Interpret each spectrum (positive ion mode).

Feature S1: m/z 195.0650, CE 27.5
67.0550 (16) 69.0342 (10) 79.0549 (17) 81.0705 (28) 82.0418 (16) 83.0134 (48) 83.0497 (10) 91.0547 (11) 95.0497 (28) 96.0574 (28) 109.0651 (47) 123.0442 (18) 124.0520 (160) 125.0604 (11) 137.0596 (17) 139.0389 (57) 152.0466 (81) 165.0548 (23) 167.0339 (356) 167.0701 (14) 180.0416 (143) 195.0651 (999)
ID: Main product ions: 167.0339 C8H7O4+, 139.0389 C7H7O3+, 109.0651 C7H9O+. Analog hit: 4-O-Methylphloracetophenone | COc1cc(O)c(C(C)=O)c(O)c1 | [M+H]+ | delta +12.0000 | +C. So [M+H]+ of C10H10O4. Treat the relationship as a lead only. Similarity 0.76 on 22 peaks.

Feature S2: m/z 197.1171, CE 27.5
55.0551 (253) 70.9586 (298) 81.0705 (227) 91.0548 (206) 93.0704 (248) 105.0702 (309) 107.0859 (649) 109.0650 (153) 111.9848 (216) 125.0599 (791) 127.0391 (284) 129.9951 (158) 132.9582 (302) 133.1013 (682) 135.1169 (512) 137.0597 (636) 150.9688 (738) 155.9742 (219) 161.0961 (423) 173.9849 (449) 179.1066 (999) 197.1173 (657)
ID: Assigned ions: 179.1066 C11H15O2+, 125.0599 C7H9O2+. Likely formula C11H16O3 ([M+H]+, ion C11H17O3+).
Candidates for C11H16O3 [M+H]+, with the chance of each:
Loliolide, CC1(C)CC(O)CC2(C)OC(=O)C=C12 (0.14)
9-ethyl-8-hydroxy-4-oxatricyclo[5.2.1.02,6]decan-3-one, CCC1C(O)C2CC1C1C(=O)OCC21 (0.03)
other (0.83)

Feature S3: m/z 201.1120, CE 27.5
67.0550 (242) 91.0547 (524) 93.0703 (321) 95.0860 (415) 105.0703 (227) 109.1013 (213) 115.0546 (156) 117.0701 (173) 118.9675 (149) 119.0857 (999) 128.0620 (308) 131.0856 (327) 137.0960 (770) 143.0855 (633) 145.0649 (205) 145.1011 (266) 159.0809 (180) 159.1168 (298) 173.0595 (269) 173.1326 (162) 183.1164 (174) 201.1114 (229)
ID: Peaks explained: 137.0960 C9H13O+, 119.0857 C9H11+, 91.0547 C7H7+. Likely formula C10H16O4 ([M+H]+, ion C10H17O4+).

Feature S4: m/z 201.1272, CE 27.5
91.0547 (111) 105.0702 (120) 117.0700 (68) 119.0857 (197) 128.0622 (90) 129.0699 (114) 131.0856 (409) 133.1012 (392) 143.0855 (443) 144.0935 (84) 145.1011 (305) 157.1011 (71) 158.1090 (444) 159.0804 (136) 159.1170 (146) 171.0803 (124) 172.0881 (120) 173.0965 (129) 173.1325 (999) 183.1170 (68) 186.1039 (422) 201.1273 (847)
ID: Assigned ions: 173.1325 C13H17+, 143.0855 C11H11+, 133.1012 C10H13+, 131.0856 C10H11+. Ion formula C14H17O+; adduct and structure open.

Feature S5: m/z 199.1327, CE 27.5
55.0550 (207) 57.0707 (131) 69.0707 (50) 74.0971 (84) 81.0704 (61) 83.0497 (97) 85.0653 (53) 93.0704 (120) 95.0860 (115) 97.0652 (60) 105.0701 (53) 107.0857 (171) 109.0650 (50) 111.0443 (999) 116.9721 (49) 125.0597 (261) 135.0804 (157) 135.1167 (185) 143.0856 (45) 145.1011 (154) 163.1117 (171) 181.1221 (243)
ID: Fragment formulas: 181.1221 C11H17O2+, 125.0597 C7H9O2+, 111.0443 C6H7O2+. Ion formula C11H19O3+; adduct and structure open.

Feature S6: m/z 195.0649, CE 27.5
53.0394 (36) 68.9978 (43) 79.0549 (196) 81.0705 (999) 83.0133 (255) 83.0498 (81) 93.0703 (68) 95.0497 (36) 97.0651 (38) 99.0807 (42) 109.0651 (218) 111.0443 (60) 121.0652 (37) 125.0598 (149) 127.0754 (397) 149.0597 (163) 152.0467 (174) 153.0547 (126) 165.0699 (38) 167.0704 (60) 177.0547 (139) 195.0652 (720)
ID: Peaks explained: 83.0133 C4H3O2+, 81.0705 C6H9+. Ion formula C10H11O4+; adduct and structure open.

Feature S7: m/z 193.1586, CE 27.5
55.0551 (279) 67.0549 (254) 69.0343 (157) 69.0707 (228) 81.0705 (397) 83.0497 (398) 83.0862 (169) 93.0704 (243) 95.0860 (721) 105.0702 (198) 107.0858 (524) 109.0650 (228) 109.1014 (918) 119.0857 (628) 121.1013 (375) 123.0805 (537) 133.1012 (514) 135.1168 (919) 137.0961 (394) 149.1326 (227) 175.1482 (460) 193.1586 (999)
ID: Peaks explained: 135.1168 C10H15+, 109.1014 C8H13+. Ion formula C13H21O+; adduct and structure open.
Candidates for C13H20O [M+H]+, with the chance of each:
Ionone, CC(=O)C=CC1C(C)=CCCC1(C)C (0.12)
other (0.88)

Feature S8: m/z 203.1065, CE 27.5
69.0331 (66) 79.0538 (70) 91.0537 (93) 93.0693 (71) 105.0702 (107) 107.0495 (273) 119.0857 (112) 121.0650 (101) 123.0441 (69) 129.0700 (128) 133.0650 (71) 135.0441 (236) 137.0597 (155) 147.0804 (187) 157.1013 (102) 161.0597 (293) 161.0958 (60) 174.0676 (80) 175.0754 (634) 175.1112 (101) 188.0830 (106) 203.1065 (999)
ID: Peaks explained: 175.0754 C11H11O2+, 161.0597 C10H9O2+. Ion formula C13H15O2+; adduct and structure open.

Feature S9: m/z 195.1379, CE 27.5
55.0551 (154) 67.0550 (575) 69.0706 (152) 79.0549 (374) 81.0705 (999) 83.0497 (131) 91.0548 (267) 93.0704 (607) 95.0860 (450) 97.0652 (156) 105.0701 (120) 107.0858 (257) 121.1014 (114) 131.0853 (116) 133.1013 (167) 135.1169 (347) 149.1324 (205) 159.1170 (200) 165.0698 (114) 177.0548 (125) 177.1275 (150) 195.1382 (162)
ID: Assigned ions: 93.0704 C7H9+, 81.0705 C6H9+, 67.0550 C5H7+. Ion formula C12H19O2+; adduct and structure open.

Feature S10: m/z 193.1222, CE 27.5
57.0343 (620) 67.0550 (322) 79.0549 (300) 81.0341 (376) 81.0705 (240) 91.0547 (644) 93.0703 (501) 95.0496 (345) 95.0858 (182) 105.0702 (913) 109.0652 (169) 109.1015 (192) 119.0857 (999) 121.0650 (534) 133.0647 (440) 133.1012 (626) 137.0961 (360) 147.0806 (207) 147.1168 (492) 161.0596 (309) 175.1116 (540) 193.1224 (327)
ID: Fragments: 119.0857 C9H11+, 105.0702 C8H9+. Ion formula C12H17O2+; adduct and structure open.

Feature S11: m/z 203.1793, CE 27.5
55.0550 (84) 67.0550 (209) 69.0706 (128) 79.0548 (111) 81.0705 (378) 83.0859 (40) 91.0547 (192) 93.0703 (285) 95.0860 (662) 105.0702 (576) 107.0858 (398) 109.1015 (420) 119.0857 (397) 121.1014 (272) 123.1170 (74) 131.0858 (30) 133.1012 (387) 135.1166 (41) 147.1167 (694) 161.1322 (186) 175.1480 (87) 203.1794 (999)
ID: Peaks explained: 147.1167 C11H15+, 95.0860 C7H11+. Ion formula C15H23+; adduct and structure open.

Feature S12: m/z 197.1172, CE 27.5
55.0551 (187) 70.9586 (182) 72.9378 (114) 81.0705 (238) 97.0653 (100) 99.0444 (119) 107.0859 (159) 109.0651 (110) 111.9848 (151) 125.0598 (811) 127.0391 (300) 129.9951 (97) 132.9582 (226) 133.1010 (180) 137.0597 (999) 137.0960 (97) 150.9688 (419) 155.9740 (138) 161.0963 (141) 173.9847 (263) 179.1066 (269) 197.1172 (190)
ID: Assigned ions: 179.1066 C11H15O2+, 137.0597 C8H9O2+, 127.0391 C6H7O3+, 125.0598 C7H9O2+, 81.0705 C6H9+, 55.0551 C4H7+. Ion formula C11H17O3+; adduct and structure open.

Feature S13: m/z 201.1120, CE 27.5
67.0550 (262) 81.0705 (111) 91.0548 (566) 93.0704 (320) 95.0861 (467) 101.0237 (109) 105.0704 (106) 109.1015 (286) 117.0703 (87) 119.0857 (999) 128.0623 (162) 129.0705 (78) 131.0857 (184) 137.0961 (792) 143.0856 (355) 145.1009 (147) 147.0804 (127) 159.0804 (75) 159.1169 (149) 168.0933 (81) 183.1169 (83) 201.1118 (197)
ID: Fragments: 137.0961 C9H13O+, 119.0857 C9H11+. Likely formula C10H16O4 ([M+H]+, ion C10H17O4+).

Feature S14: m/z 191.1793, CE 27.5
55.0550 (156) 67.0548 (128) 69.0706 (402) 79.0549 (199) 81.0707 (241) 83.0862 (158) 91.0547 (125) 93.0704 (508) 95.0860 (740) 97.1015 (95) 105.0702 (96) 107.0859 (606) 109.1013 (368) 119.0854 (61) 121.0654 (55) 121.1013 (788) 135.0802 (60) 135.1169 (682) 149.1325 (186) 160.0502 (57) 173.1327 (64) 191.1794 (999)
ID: Fragment formulas: 135.1169 C10H15+, 121.1013 C9H13+, 95.0860 C7H11+. Ion formula C14H23+; adduct and structure open.

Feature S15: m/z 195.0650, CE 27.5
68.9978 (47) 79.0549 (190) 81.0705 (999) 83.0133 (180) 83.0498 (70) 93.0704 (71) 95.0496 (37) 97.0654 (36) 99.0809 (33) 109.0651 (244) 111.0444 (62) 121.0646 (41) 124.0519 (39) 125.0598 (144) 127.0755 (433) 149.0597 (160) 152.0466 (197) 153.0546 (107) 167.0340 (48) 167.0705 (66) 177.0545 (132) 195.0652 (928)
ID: Fragment formulas: 109.0651 C7H9O+, 81.0705 C6H9+, 79.0549 C6H7+. Ion formula C10H11O4+; adduct and structure open.

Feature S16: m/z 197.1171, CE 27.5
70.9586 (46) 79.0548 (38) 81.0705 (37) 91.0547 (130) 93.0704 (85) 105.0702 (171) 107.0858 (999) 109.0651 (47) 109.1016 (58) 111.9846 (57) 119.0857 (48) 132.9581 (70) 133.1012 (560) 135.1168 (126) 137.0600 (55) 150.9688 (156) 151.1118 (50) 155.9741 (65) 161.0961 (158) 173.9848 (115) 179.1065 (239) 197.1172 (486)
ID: Main product ions: 179.1065 C11H15O2+, 133.1012 C10H13+, 107.0858 C8H11+. Formula C11H16O3, ion [M+H]+. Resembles Loliolide (CC1(C)CC(O)CC2(C)OC(=O)C=C12) but not peak for peak; possibly an isomer. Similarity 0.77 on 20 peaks.

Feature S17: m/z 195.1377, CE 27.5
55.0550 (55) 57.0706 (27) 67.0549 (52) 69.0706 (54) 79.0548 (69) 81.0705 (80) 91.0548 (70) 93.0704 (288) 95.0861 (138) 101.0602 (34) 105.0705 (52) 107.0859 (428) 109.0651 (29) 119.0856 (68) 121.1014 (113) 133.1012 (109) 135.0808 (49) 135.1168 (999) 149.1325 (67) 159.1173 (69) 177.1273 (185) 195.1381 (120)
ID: Peaks explained: 177.1273 C12H17O+, 135.1168 C10H15+, 107.0859 C8H11+, 93.0704 C7H9+. Ion formula C12H19O2+; adduct and structure open.

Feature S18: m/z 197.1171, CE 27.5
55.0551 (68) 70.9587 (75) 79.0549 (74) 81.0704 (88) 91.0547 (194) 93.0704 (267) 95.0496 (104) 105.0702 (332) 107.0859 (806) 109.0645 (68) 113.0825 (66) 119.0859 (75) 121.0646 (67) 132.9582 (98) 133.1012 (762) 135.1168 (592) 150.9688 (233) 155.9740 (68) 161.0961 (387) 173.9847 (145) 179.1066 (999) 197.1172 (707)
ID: Main product ions: 179.1066 C11H15O2+, 107.0859 C8H11+. Putatively Loliolide (C11H16O3, [M+H]+): C12(C)CC(O)CC(C)(C)C1=CC(=O)O2. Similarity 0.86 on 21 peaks.

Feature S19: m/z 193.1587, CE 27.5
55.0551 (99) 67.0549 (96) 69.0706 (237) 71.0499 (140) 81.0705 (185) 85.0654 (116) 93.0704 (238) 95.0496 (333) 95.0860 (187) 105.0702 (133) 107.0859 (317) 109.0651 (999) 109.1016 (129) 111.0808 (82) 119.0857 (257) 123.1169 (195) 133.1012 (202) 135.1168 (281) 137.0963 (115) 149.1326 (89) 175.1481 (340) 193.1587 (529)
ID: Peaks explained: 175.1481 C13H19+, 109.0651 C7H9O+, 95.0496 C6H7O+. Ion formula C13H21O+; adduct and structure open.
Candidates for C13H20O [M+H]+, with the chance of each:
Ionone, CC(=O)C=CC1C(C)=CCCC1(C)C (0.39)
pseudoionone, CC(=O)C=CC=C(C)CCC=C(C)C (0.10)
7-methyl-4-propan-2-yl-1,3,3a,4,5,7a-hexahydroinden-2-one, CC1=CCC(C(C)C)C2CC(=O)CC12 (0.04)
other (0.47)

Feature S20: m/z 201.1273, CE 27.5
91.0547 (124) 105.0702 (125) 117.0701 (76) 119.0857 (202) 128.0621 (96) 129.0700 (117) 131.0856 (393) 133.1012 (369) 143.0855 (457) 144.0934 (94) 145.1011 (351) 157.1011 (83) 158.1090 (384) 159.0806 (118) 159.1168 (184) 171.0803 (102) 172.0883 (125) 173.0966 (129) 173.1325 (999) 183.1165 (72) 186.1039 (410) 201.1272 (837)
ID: Fragments: 173.1325 C13H17+, 143.0855 C11H11+. Ion formula C14H17O+; adduct and structure open.

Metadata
Organism listed for the study: Morella rubra
Acquired on: Q Exactive
Data set: Reference metabolome of Morella rubra, several tissues, redundant spectra removed
